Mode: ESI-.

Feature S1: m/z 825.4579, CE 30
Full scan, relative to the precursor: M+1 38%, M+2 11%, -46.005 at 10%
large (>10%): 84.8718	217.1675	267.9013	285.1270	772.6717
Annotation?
Unassigned. Eluted at 8.0 min.

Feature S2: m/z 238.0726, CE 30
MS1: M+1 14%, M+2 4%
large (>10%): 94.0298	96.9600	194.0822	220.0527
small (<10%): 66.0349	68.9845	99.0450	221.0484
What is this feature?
Ion formula C11H12NO5-; adduct and structure open. Eluted at 8.0 min.
Peak formulas, by exact mass: 94.0298 C5H4NO-; 194.0822 C10H12NO3-

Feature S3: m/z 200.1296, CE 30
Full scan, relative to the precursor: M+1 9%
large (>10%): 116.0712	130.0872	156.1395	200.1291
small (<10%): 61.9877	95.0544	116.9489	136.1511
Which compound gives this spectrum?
C10H18NO3-; most likely C10H19NO3 as [M-H]-. No structure assigned. Eluted at 8.6 min.
Peak formulas, by exact mass: 116.0712 C5H10NO2-; 130.0872 C6H12NO2-; 156.1395 C9H18NO-; 200.1291 C10H18NO3- precursor
Structure candidates for C10H19NO3 [M-H]-, most likely first: C4:0 N-Acyl Leucine, CCCC(=O)NC(CC(C)C)C(=O)O 0.19; N-butyryl-isoleucine, CCCC(=O)NC(C(=O)O)C(C)CC 0.04; something else 0.77

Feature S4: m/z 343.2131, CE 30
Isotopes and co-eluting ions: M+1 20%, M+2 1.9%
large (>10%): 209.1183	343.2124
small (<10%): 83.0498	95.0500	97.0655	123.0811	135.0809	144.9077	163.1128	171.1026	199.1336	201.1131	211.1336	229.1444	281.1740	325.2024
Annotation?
Ion formula C18H31O6-; adduct and structure open. Eluted at 8.7 min.
Peak formulas, by exact mass: 83.0498 C5H7O-; 95.0500 C6H7O-; 97.0655 C6H9O-; 123.0811 C8H11O-; 135.0809 C9H11O-; 163.1128 C11H15O-; 171.1026 C9H15O3-; 199.1336 C11H19O3-; 201.1131 C10H17O4-; 209.1183 C12H17O3-; 211.1336 C12H19O3-; 229.1444 C12H21O4-; 325.2024 C18H29O5-; 343.2124 C18H31O6- precursor

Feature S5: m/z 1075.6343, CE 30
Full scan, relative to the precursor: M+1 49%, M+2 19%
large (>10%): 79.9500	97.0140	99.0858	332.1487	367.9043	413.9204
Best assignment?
Unknown. Eluted at 8.7 min.

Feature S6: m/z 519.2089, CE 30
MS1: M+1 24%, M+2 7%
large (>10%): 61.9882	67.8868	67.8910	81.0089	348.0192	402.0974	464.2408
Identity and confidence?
No confident match or formula. Eluted at 8.9 min.

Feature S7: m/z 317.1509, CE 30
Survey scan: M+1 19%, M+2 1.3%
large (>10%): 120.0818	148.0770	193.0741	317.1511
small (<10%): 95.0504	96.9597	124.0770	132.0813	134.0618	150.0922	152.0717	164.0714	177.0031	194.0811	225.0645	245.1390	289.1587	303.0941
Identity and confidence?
Ion formula probably C17H21N2O4-. Eluted at 8.9 min.
Peak formulas, by exact mass: 95.0504 C6H7O-; 120.0818 C8H10N-; 124.0770 C7H10NO-; 132.0813 C9H10N-; 134.0618 C8H8NO-; 148.0770 C9H10NO-; 150.0922 C9H12NO-; 152.0717 C8H10NO2-; 164.0714 C9H10NO2-; 193.0741 C10H11NO3-•; 194.0811 C10H12NO3-; 317.1511 C17H21N2O4- precursor

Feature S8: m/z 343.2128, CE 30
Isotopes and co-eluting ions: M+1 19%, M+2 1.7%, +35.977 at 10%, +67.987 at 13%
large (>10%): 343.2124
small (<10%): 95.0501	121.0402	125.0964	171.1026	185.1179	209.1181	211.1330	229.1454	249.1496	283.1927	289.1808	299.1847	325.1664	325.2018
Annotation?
Ion formula C18H31O6-; adduct and structure open. Eluted at 9.0 min.
Peak formulas, by exact mass: 95.0501 C6H7O-; 125.0964 C8H13O-; 171.1026 C9H15O3-; 185.1179 C10H17O3-; 209.1181 C12H17O3-; 211.1330 C12H19O3-; 249.1496 C15H21O3-; 289.1808 C18H25O3-; 325.2018 C18H29O5-; 343.2124 C18H31O6- precursor

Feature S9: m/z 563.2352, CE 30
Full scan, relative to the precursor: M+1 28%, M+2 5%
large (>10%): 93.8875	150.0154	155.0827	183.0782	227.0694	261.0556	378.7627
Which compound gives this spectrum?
Unknown. Eluted at 9.1 min.

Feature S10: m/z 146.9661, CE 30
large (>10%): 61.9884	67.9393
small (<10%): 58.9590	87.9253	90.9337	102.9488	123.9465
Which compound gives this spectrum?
Unknown. Eluted at 10.1 min.

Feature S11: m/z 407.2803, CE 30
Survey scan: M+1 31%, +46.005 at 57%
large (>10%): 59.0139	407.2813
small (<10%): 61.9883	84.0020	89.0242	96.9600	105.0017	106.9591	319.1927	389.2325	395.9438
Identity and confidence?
Ion formula C24H39O5-; adduct and structure open. Eluted at 10.3 min.
Peak formulas, by exact mass: 59.0139 C2H3O2-; 89.0242 C3H5O3-; 407.2813 C24H39O5- precursor

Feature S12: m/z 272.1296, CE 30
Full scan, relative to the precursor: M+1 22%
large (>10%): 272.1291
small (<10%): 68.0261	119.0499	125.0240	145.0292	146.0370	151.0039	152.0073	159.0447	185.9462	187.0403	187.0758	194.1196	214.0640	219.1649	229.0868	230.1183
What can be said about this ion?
C16H18NO3-; most likely C16H19NO3 as [M-H]-. No structure assigned. Eluted at 10.6 min.
Peak formulas, by exact mass: 119.0499 C8H7O-; 125.0240 C6H5O3-; 145.0292 C9H5O2-; 146.0370 C9H6O2-•; 159.0447 C10H7O2-; 187.0403 C11H7O3-; 187.0758 C12H11O2-; 214.0640 C13H10O3-•; 229.0868 C14H13O3-; 230.1183 C14H16NO2-; 272.1291 C16H18NO3- precursor
Structure candidates for C16H19NO3 [M-H]-, most likely first: CN1CCC2(c3ccc4c(c3)OCO4)CCC(=O)CC12 0.17; CN1CCC23c4cccc(O)c4OC2C(=O)CCC3C1 0.04; something else 0.79

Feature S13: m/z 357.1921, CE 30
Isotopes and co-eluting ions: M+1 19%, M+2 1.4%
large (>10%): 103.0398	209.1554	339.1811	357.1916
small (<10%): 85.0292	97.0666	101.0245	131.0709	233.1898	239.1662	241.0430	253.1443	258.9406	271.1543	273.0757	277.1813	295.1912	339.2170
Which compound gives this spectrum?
Ion formula C18H29O7-; adduct and structure open. Eluted at 10.6 min.
Peak formulas, by exact mass: 85.0292 C4H5O2-; 97.0666 C6H9O-; 101.0245 C4H5O3-; 103.0398 C4H7O3-; 131.0709 C6H11O3-; 209.1554 C13H21O2-; 253.1443 C14H21O4-; 271.1543 C14H23O5-; 277.1813 C17H25O3-; 295.1912 C17H27O4-; 339.1811 C18H27O6-; 357.1916 C18H29O7- precursor

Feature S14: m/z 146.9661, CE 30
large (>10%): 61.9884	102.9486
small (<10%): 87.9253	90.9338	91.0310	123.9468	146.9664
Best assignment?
Unknown. Eluted at 10.6 min.

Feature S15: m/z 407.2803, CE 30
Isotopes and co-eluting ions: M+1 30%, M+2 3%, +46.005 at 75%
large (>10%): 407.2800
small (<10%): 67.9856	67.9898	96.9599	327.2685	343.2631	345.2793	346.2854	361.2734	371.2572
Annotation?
Ion formula C24H39O5-; adduct and structure open. May be an in-source fragment. Eluted at 10.7 min.
Peak formulas, by exact mass: 67.9898 C3O2-•; 327.2685 C23H35O-; 343.2631 C23H35O2-; 345.2793 C23H37O2-; 361.2734 C23H37O3-; 407.2800 C24H39O5- precursor

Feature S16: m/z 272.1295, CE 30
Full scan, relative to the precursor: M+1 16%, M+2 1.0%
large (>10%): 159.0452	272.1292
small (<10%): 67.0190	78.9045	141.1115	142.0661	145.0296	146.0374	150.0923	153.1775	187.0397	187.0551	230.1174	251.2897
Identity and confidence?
C16H18NO3-; most likely C16H19NO3 as [M-H]-. No structure assigned. Eluted at 10.9 min.
Peak formulas, by exact mass: 67.0190 C4H3O-; 142.0661 C10H8N-; 145.0296 C9H5O2-; 146.0374 C9H6O2-•; 150.0923 C9H12NO-; 159.0452 C10H7O2-; 187.0397 C11H7O3-; 230.1174 C14H16NO2-; 272.1292 C16H18NO3- precursor
Structure candidates for C16H19NO3 [M-H]-, most likely first: O=C(C=CC=Cc1ccc(O)c(O)c1)N1CCCCC1 0.24; something else 0.76

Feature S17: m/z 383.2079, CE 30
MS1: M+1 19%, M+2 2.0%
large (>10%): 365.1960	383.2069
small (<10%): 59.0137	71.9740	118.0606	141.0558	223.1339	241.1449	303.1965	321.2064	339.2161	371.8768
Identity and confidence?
C20H31O7-; most likely C20H32O7 as [M-H]-. No structure assigned. Eluted at 11.0 min.
Peak formulas, by exact mass: 59.0137 C2H3O2-; 141.0558 C7H9O3-; 223.1339 C13H19O3-; 241.1449 C13H21O4-; 303.1965 C19H27O3-; 321.2064 C19H29O4-; 339.2161 C19H31O5-; 365.1960 C20H29O6-; 383.2069 C20H31O7- precursor

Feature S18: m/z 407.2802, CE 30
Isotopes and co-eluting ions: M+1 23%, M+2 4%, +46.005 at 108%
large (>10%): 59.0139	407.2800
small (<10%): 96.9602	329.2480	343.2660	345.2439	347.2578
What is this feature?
Ion formula C24H39O5-; adduct and structure open. Likely class: Steroids and steroid derivatives. Eluted at 11.0 min.
Peak formulas, by exact mass: 59.0139 C2H3O2-; 345.2439 C22H33O3-; 407.2800 C24H39O5- precursor

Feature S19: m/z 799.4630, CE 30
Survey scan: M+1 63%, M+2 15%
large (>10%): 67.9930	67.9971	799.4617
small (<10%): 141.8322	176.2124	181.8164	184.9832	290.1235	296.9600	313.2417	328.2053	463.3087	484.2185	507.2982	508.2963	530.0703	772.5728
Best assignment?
Not annotated. Eluted at 11.2 min.

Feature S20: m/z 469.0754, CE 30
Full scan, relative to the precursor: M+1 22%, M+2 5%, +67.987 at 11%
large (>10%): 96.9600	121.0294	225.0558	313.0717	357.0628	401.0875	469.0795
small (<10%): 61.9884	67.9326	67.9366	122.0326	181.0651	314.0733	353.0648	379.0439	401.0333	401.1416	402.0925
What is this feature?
No confident match or formula. Eluted at 11.3 min.

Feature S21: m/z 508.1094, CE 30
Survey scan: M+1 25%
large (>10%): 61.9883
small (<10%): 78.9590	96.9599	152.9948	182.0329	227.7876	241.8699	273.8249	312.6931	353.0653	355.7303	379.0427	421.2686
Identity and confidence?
Unknown. Eluted at 11.4 min.

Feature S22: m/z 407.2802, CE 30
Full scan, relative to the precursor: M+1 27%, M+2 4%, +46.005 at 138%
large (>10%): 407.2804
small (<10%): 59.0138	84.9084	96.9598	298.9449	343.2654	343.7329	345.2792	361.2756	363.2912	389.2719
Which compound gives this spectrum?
Ion formula C24H39O5-; adduct and structure open. Likely class: Steroids and steroid derivatives. Eluted at 11.4 min.
Peak formulas, by exact mass: 59.0138 C2H3O2-; 345.2792 C23H37O2-; 361.2756 C23H37O3-; 363.2912 C23H39O3-; 407.2804 C24H39O5- precursor

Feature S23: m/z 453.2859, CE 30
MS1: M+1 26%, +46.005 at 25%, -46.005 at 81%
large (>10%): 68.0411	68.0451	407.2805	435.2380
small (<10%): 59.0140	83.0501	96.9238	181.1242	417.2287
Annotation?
Ion formula C25H41O7-; adduct and structure open. Eluted at 11.4 min.
Peak formulas, by exact mass: 59.0140 C2H3O2-; 83.0501 C5H7O-; 181.1242 C11H17O2-; 407.2805 C24H39O5-

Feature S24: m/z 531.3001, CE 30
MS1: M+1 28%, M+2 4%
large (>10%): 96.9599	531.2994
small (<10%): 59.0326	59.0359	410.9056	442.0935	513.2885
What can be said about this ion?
C27H47O8S-; most likely C27H48O8S as [M-H]-. No structure assigned. Likely class: Steroids and steroid derivatives. Eluted at 11.5 min.
Peak formulas, by exact mass: 96.9599 HO4S-; 531.2994 C27H47O8S- precursor
Structure candidates for C27H48O8S [M-H]-, most likely first: CC(C)C(O)CCC(C)C1CC(OS(=O)(=O)O)C2C3CC(O)C4(O)CC(O)CCC4(C)C3CCC12C 0.15; 5b-Cyprinol sulfate, CC(CCCC(CO)COS(=O)(=O)O)C1CCC2C3C(O)CC4CC(O)CCC4(C)C3CC(O)C12C 0.09; CC(C)CCCC(C)C1C(OS(=O)(=O)O)C(O)C2C3CC(O)C4(O)CC(O)CCC4(C)C3CCC21C 0.07; CC(CCCC(C)C1CC(O)C2C3CC(O)C4(O)CC(O)CCC4(C)C3CCC12C)COS(=O)(=O)O 0.04; CC(CO)CCCC(C)C1CC(OS(=O)(=O)O)C2C3CC(O)C4(O)CC(O)CCC4(C)C3CCC12C 0.04; something else 0.61

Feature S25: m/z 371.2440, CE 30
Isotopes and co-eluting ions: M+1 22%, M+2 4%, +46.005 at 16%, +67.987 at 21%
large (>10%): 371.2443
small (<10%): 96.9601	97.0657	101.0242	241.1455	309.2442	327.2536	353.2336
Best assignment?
C20H35O6-; most likely C20H36O6 as [M-H]-. No structure assigned. Eluted at 11.6 min.
Peak formulas, by exact mass: 97.0657 C6H9O-; 101.0242 C4H5O3-; 309.2442 C19H33O3-; 327.2536 C19H35O4-; 353.2336 C20H33O5-; 371.2443 C20H35O6- precursor

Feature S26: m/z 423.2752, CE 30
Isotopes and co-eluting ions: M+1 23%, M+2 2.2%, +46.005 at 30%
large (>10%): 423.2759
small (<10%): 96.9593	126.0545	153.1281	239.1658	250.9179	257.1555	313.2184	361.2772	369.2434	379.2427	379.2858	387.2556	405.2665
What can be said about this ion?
Ion formula C24H39O6-; adduct and structure open. Eluted at 11.7 min.
Peak formulas, by exact mass: 153.1281 C10H17O-; 239.1658 C14H23O3-; 369.2434 C24H33O3-; 379.2858 C23H39O4-; 423.2759 C24H39O6- precursor

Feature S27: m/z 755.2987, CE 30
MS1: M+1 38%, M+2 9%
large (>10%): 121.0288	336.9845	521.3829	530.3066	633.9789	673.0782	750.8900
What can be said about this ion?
Unassigned. Eluted at 11.7 min.

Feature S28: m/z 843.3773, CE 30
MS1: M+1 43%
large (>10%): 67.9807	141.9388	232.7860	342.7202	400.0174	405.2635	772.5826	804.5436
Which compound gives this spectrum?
No confident match or formula. Eluted at 11.8 min.

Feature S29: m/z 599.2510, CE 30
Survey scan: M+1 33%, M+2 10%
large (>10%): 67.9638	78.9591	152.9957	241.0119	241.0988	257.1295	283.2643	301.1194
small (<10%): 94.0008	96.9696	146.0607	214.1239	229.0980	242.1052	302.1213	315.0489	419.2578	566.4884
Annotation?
Not annotated. Eluted at 11.9 min.

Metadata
Mass spectrometer: Thermo Scientific Q Exactive Plus
Repository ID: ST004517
